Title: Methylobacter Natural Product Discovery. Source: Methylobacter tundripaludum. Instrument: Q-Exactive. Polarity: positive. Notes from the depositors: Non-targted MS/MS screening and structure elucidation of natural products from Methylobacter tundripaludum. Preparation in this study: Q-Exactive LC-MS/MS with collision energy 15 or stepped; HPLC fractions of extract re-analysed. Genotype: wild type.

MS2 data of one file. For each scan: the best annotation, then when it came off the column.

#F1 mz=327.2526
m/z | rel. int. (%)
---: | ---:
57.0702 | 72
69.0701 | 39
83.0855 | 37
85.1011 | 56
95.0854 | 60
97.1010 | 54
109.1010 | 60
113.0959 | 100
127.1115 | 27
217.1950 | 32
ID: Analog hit: MG 14:0 | [M+H-H2O]+ | delta +42.0106 | +C2H2O. That gives C19H35O4+. The link is tentative. tR 8.9 min.
Fragment ions: 57.0702 C4H9+; 69.0701 C5H9+; 83.0855 C6H11+; 85.1011 C6H13+; 95.0854 C7H11+; 97.1010 C7H13+; 109.1010 C8H13+; 113.0959 C7H13O+; 127.1115 C8H15O+

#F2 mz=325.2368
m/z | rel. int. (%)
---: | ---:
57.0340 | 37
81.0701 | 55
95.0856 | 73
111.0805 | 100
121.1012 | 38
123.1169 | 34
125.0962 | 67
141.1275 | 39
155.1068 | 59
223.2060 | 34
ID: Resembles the [M+H-H2O]+ spectrum of MG 16:1 (m/z 311.2581); the precursor differs by +O -H2. That gives C19H33O4+. The link is tentative. tR 8.5 min.
Fragment ions: 57.0340 C3H5O+; 81.0701 C6H9+; 95.0856 C7H11+; 111.0805 C7H11O+; 121.1012 C9H13+; 123.1169 C9H15+; 125.0962 C8H13O+; 141.1275 C9H17O+; 155.1068 C9H15O2+

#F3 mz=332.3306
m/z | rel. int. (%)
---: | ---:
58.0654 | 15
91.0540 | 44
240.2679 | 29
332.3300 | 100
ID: Benzyl-dimethyl-tetradecylammonium, CCCCCCCCCCCCCC[N+](C)(C)Cc1ccccc1 or a close isomer (C23H42N, [M]+). Likely class: Benzene and substituted derivatives. tR 9.7 min.
Fragment ions: 58.0654 C3H8N+; 91.0540 C7H7+; 240.2679 C16H34N+ (C7H8 lost); 332.3300 C23H42N+ precursor
Ranked candidates for C23H42N [M]+: Benzyl-dimethyl-tetradecylammonium, CCCCCCCCCCCCCC[N+](C)(C)Cc1ccccc1 (0.97); none of these (0.03)

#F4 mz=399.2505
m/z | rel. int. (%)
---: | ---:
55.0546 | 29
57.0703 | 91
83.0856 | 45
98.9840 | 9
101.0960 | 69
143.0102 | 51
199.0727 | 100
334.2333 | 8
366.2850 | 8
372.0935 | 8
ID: [M+H]+ of C18H39O7P. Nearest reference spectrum Tri(butoxyethyl)phosphate, CCCCOCCOP(=O)(OCCOCCCC)OCCOCCCC; the fit is partial, so an isomer is as likely. tR 9.5 min.
Fragment ions: 55.0546 C4H7+; 57.0703 C4H9+; 83.0856 C6H11+; 98.9840 H4O4P+; 101.0960 C6H13O+; 143.0102 C2H8O5P+; 199.0727 C6H16O5P+

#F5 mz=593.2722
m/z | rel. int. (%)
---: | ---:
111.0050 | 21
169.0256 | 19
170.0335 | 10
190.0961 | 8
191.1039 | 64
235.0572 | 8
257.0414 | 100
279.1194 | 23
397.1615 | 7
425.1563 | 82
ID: Ion C32H42NaO9+, likely [M+Na]+ of C32H42O9; structure open. Likely class: Cinnamic acids and derivatives. tR 9.4 min.
Fragment ions: 111.0050 C3H4NaO3+; 169.0256 C9H6NaO2+; 170.0335 C9H7NaO2+•; 191.1039 C10H16NaO2+; 235.0572 C10H12NaO5+; 257.0414 C12H10NaO5+; 279.1194 C13H20NaO5+; 397.1615 C21H26NaO6+; 425.1563 C22H26NaO7+

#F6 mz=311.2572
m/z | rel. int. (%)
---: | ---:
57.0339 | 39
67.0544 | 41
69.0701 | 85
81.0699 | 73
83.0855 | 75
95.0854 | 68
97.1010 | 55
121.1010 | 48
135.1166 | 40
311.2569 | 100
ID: Composition C19H35O3+; not identified further. Likely class: Glycerolipids. tR 9.0 min.
Fragment ions: 57.0339 C3H5O+; 67.0544 C5H7+; 69.0701 C5H9+; 81.0699 C6H9+; 83.0855 C6H11+; 95.0854 C7H11+; 97.1010 C7H13+; 121.1010 C9H13+; 135.1166 C10H15+; 311.2569 C19H35O3+ precursor

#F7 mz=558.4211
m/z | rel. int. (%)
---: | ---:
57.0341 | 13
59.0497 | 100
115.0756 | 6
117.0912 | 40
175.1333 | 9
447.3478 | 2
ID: Best structure, with high confidence: PPG (9), CC(O)COC(C)COC(C)COC(C)COC(C)COC(C)COC(C)COC(C)COC(C)CO (C27H56O10, [M+NH4]+). Likely class: Organooxygen compounds. tR 10.9 min.
Fragment ions: 57.0341 C3H5O+; 59.0497 C3H7O+; 115.0756 C6H11O2+; 117.0912 C6H13O2+; 175.1333 C9H19O3+
Ranked candidates for C27H56O10 [M+NH4]+: PPG (9), CC(O)COC(C)COC(C)COC(C)COC(C)COC(C)COC(C)COC(C)COC(C)CO (0.97); none of these (0.03)

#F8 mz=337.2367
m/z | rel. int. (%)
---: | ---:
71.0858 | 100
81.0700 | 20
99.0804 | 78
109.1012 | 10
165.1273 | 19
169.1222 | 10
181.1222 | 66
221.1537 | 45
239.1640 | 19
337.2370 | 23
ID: Composition C20H33O4+; not identified further. tR 9.2 min.
Fragment ions: 71.0858 C5H11+; 81.0700 C6H9+; 99.0804 C6H11O+; 109.1012 C8H13+; 165.1273 C11H17O+; 169.1222 C10H17O2+; 181.1222 C11H17O2+; 221.1537 C14H21O2+; 239.1640 C14H23O3+ (C6H10O lost); 337.2370 C20H33O4+ precursor

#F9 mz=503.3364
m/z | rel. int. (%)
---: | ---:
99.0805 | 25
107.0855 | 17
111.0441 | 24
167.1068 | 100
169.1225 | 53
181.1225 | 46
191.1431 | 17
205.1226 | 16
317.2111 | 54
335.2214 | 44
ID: Composition C30H47O6+; not identified further. tR 10.5 min.
Fragment ions: 99.0805 C6H11O+; 107.0855 C8H11+; 111.0441 C6H7O2+; 167.1068 C10H15O2+; 169.1225 C10H17O2+; 181.1225 C11H17O2+; 191.1431 C13H19O+; 205.1226 C13H17O2+; 317.2111 C20H29O3+; 335.2214 C20H31O4+

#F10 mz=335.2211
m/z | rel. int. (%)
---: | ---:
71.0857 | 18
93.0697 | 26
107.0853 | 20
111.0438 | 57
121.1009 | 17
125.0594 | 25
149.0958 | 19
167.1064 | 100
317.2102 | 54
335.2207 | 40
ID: Composition C20H31O4+; not identified further. tR 9.5 min.
Fragment ions: 71.0857 C5H11+; 93.0697 C7H9+; 107.0853 C8H11+; 111.0438 C6H7O2+; 121.1009 C9H13+; 125.0594 C7H9O2+; 149.0958 C10H13O+; 167.1064 C10H15O2+; 317.2102 C20H29O3+ (H2O lost); 335.2207 C20H31O4+ precursor

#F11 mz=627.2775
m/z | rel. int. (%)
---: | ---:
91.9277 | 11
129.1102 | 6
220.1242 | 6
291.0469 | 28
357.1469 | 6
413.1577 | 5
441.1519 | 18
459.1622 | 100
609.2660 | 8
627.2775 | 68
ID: Composition C32H44NaO11+; not identified further. Likely class: Prenol lipids. tR 9.0 min.
Fragment ions: 291.0469 C12H12NaO7+; 357.1469 C22H22NaO3+; 441.1519 C22H26NaO8+; 459.1622 C22H28NaO9+; 609.2660 C32H42NaO10+ (H2O lost); 627.2775 C32H44NaO11+ precursor
Ranked candidates for C32H44O11 [M+Na]+: C=C(C)C1(O)C(OC(C)=O)C(C)C2(O)C(C3OC3(CO)C(O)C3(O)C(=O)C(C)=CC32)C1OC(=O)C=CC=CCCCCC (0.19); none of these (0.81)
